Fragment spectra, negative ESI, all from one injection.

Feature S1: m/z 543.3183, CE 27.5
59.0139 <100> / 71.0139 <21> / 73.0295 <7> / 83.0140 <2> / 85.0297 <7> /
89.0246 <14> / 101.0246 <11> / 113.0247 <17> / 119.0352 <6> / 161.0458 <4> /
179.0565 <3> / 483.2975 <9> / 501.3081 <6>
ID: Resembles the [M+HCOO]- spectrum of a known compound (C=C1C(OC2OC(CO)C(O)C(O)C2O)CC2C(C)(C)C(O)CCC2(C)C1CCC(C)=CCO, m/z 529.3018); the precursor differs by +CH2. Formula C27H46O8, [M+HCOO]-. Most simply one more CH2 (methylated form or homolog), position undetermined. The scaffold is a hypothesis.
Peak formulas, by exact mass: m/z 59.0139 C2H3O2- | m/z 71.0139 C3H3O2- | m/z 73.0295 C3H5O2- | m/z 85.0297 C4H5O2- | m/z 89.0246 C3H5O3- | m/z 101.0246 C4H5O3- | m/z 113.0247 C5H5O3- | m/z 119.0352 C4H7O4- | m/z 161.0458 C6H9O5- | m/z 179.0565 C6H11O6- | m/z 483.2975 C26H43O8- loss of C2H4O2

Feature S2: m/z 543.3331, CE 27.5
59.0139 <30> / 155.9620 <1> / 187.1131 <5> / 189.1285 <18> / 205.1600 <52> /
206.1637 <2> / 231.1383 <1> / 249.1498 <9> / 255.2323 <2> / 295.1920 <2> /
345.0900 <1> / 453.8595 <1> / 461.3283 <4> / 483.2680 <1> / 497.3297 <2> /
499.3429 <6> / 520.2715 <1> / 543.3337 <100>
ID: Composition C32H47O7-; not identified further. (p = 0.94).
Peak formulas, by exact mass: m/z 59.0139 C2H3O2- | m/z 187.1131 C13H15O- | m/z 189.1285 C13H17O- | m/z 205.1600 C14H21O- | m/z 249.1498 C15H21O3- | m/z 461.3283 C28H45O5- loss of C4H2O2 | m/z 499.3429 C31H47O5- loss of CO2 | m/z 543.3337 C32H47O7- (precursor)

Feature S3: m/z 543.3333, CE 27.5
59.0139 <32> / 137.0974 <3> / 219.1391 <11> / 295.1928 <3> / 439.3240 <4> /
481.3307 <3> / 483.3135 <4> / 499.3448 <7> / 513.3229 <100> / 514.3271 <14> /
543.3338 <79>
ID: Likely formula C32H48O7 ([M-H]-, ion C32H47O7-). (p = 0.98).
Peak formulas, by exact mass: m/z 59.0139 C2H3O2- | m/z 219.1391 C14H19O2- | m/z 439.3240 C29H43O3- loss of C3H4O4 | m/z 499.3448 C31H47O5- loss of CO2 | m/z 513.3229 C31H45O6- loss of CH2O | m/z 543.3338 C32H47O7- (precursor)

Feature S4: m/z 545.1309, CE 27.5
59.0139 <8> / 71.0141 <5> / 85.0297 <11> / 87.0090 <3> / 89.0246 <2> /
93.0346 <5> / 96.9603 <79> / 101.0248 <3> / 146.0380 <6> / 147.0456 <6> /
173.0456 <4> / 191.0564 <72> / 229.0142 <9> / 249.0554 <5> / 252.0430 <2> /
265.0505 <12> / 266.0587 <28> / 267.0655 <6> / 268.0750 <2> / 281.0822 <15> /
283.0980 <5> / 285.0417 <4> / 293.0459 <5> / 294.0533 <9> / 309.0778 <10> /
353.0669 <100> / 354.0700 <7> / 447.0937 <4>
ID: Composition C26H25O13-; not identified further. (p = 1.00).
Peak formulas, by exact mass: m/z 59.0139 C2H3O2- | m/z 71.0141 C3H3O2- | m/z 85.0297 C4H5O2- | m/z 93.0346 C6H5O- | m/z 147.0456 C9H7O2- | m/z 191.0564 C7H11O6- | m/z 249.0554 C16H9O3- | m/z 265.0505 C16H9O4- | m/z 266.0587 C16H10O4-• | m/z 281.0822 C17H13O4- | m/z 283.0980 C17H15O4- | m/z 285.0417 C15H9O6- | m/z 293.0459 C17H9O5- | m/z 309.0778 C18H13O5- | m/z 353.0669 C19H13O7- loss of C7H12O6

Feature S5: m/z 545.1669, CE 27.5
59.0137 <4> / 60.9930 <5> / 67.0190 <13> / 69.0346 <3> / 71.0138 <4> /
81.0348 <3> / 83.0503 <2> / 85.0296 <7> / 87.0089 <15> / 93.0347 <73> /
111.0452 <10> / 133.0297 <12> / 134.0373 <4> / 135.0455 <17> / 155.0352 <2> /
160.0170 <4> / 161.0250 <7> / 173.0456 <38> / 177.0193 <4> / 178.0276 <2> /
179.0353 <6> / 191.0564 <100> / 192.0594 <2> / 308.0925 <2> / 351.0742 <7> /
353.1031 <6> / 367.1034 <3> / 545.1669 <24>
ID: Likely formula C27H30O12 ([M-H]-, ion C27H29O12-). (p = 0.99).
Structure candidates for C27H30O12 [M-H]-, most likely first: COc1cc(C2Oc3c(OC)cc(C=CC(=O)OC4CC(O)(C(=O)O)CC(O)C4O)cc3C2CO)ccc1O, p=0.24 | other, p=0.76
Peak formulas, by exact mass: m/z 60.9930 CHO3- | m/z 67.0190 C4H3O- | m/z 85.0296 C4H5O2- | m/z 87.0089 C3H3O3- | m/z 93.0347 C6H5O- | m/z 111.0452 C6H7O2- | m/z 133.0297 C8H5O2- | m/z 135.0455 C8H7O2- | m/z 161.0250 C9H5O3- | m/z 173.0456 C7H9O5- | m/z 179.0353 C9H7O4- | m/z 191.0564 C7H11O6- | m/z 353.1031 C20H17O6- loss of C7H12O6 | m/z 545.1669 C27H29O12- (precursor)

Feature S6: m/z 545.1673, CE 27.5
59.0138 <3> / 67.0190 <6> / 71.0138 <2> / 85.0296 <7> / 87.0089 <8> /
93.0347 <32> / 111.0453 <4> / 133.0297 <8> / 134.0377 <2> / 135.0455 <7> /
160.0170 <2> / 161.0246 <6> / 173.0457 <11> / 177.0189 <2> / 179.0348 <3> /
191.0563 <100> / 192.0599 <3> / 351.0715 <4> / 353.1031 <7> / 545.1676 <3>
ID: Likely formula C27H30O12 ([M-H]-, ion C27H29O12-). (p = 1.00).
Structure candidates for C27H30O12 [M-H]-, most likely first: COc1cc(C2Oc3c(OC)cc(C=CC(=O)OC4CC(O)(C(=O)O)CC(O)C4O)cc3C2CO)ccc1O, p=0.24 | other, p=0.76
Peak formulas, by exact mass: m/z 67.0190 C4H3O- | m/z 85.0296 C4H5O2- | m/z 87.0089 C3H3O3- | m/z 93.0347 C6H5O- | m/z 111.0453 C6H7O2- | m/z 133.0297 C8H5O2- | m/z 135.0455 C8H7O2- | m/z 161.0246 C9H5O3- | m/z 173.0457 C7H9O5- | m/z 191.0563 C7H11O6- | m/z 353.1031 C20H17O6- loss of C7H12O6 | m/z 545.1676 C27H29O12- (precursor)

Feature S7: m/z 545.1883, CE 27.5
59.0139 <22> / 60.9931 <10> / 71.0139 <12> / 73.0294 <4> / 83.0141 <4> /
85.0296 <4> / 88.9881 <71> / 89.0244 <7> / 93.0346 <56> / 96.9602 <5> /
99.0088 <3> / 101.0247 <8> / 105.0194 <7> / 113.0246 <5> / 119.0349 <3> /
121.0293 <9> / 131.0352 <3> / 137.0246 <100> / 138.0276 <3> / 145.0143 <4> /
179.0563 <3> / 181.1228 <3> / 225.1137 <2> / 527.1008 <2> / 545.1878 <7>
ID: Precursor ion composition C24H33O14-; no structure assigned.
Peak formulas, by exact mass: m/z 59.0139 C2H3O2- | m/z 60.9931 CHO3- | m/z 71.0139 C3H3O2- | m/z 73.0294 C3H5O2- | m/z 88.9881 C2HO4- | m/z 89.0244 C3H5O3- | m/z 93.0346 C6H5O- | m/z 101.0247 C4H5O3- | m/z 105.0194 C3H5O4- | m/z 113.0246 C5H5O3- | m/z 121.0293 C7H5O2- | m/z 137.0246 C7H5O3- | m/z 545.1878 C24H33O14- (precursor)

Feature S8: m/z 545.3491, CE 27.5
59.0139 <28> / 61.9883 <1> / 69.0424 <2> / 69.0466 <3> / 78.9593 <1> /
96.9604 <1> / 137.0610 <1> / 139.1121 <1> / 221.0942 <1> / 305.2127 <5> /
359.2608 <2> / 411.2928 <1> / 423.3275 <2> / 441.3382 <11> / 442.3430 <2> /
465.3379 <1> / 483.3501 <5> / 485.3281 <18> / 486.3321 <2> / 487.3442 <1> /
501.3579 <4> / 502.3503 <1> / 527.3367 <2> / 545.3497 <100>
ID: Composition C32H49O7-; not identified further. (p = 0.99).
Peak formulas, by exact mass: m/z 59.0139 C2H3O2- | m/z 305.2127 C19H29O3- | m/z 359.2608 C23H35O3- loss of C9H14O4 | m/z 411.2928 C27H39O3- loss of C5H10O4 | m/z 423.3275 C29H43O2- loss of C3H6O5 | m/z 441.3382 C29H45O3- loss of C3H4O4 | m/z 483.3501 C31H47O4- loss of CH2O3 | m/z 485.3281 C30H45O5- loss of C2H4O2 | m/z 545.3497 C32H49O7- (precursor)

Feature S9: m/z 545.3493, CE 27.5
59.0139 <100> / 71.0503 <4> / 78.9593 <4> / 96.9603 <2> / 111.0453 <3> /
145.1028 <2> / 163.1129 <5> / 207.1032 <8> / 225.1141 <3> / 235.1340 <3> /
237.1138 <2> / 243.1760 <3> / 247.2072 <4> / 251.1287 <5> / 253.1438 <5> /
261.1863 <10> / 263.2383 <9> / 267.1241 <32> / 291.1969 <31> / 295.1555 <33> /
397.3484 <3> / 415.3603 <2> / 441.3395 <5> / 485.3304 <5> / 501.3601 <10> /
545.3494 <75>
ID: Likely formula C32H50O7 ([M-H]-, ion C32H49O7-). (p = 0.99).
Structure candidates for C32H50O7 [M-H]-, most likely first: CCCCCCCC1C=C(COC(C)=O)C(C=CC(=O)O)C(C(=CC=CC(=O)O)CO)C1CCCCCCC, p=0.06 | CC(=O)OCCCC1C(=C(C)C(=O)O)CCC(C)(O)C1(C)CCC=C(CCC=C(C)CCC=C(C)C)C(=O)O (in silico), p=0.04 | CC(=O)OCCCC1C(=C(C)C(=O)O)CCC(C)(O)C1(C)CCC=C(C)CCC=C(CCC=C(C)C)C(=O)O (in silico), p=0.03 | other, p=0.87
Peak formulas, by exact mass: m/z 59.0139 C2H3O2- | m/z 163.1129 C11H15O- | m/z 207.1032 C12H15O3- | m/z 247.2072 C17H27O- | m/z 251.1287 C14H19O4- | m/z 261.1863 C17H25O2- | m/z 263.2383 C18H31O- | m/z 267.1241 C14H19O5- | m/z 291.1969 C18H27O3- | m/z 295.1555 C16H23O5- | m/z 441.3395 C29H45O3- loss of C3H4O4 | m/z 501.3601 C31H49O5- loss of CO2 | m/z 545.3494 C32H49O7- (precursor)

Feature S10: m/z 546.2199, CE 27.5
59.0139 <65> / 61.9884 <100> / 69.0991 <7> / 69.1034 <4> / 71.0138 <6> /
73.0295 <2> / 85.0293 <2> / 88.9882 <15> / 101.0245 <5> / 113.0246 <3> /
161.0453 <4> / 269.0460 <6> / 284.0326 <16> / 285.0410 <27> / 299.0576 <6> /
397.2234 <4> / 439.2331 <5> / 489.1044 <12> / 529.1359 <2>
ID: Ion formula probably C24H36NO13-. (p = 0.66).
Peak formulas, by exact mass: m/z 59.0139 C2H3O2- | m/z 71.0138 C3H3O2- | m/z 88.9882 C2HO4- | m/z 101.0245 C4H5O3- | m/z 269.0460 C15H9O5- | m/z 284.0326 C15H8O6-• | m/z 285.0410 C15H9O6- | m/z 299.0576 C16H11O6-

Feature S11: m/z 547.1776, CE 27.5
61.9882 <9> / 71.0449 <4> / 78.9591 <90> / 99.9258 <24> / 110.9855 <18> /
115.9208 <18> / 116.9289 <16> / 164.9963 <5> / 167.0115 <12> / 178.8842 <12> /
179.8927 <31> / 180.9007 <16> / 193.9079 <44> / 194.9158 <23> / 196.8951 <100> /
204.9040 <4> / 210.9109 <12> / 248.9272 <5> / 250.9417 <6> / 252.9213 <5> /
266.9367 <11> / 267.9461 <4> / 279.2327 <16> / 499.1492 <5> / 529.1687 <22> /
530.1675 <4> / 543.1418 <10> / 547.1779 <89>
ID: No annotation.

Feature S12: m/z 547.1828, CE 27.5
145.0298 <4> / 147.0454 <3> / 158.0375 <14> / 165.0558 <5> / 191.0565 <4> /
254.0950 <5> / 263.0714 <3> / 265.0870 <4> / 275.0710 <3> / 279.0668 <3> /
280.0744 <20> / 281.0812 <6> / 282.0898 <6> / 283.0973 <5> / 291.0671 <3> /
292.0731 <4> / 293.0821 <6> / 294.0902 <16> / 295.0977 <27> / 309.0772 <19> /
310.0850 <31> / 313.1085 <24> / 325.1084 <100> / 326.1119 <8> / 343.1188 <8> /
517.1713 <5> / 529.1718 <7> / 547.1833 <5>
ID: Likely formula C27H32O12 ([M-H]-, ion C27H31O12-). (p = 0.99).
Peak formulas, by exact mass: m/z 145.0298 C9H5O2- | m/z 158.0375 C10H6O2-• | m/z 165.0558 C9H9O3- | m/z 280.0744 C17H12O4-• | m/z 293.0821 C18H13O4- | m/z 294.0902 C18H14O4-• | m/z 295.0977 C18H15O4- | m/z 309.0772 C18H13O5- | m/z 310.0850 C18H14O5-• | m/z 313.1085 C18H17O5- | m/z 325.1084 C19H17O5- | m/z 343.1188 C19H19O6- | m/z 517.1713 C26H29O11- loss of CH2O | m/z 529.1718 C27H29O11- loss of H2O | m/z 547.1833 C27H31O12- (precursor)

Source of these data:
Source given for the study: Platycodon grandiflorus
Instrument: Q Exactive
Dataset: Reference metabolome of Platycodon grandiflorus, several tissues, redundant spectra removed
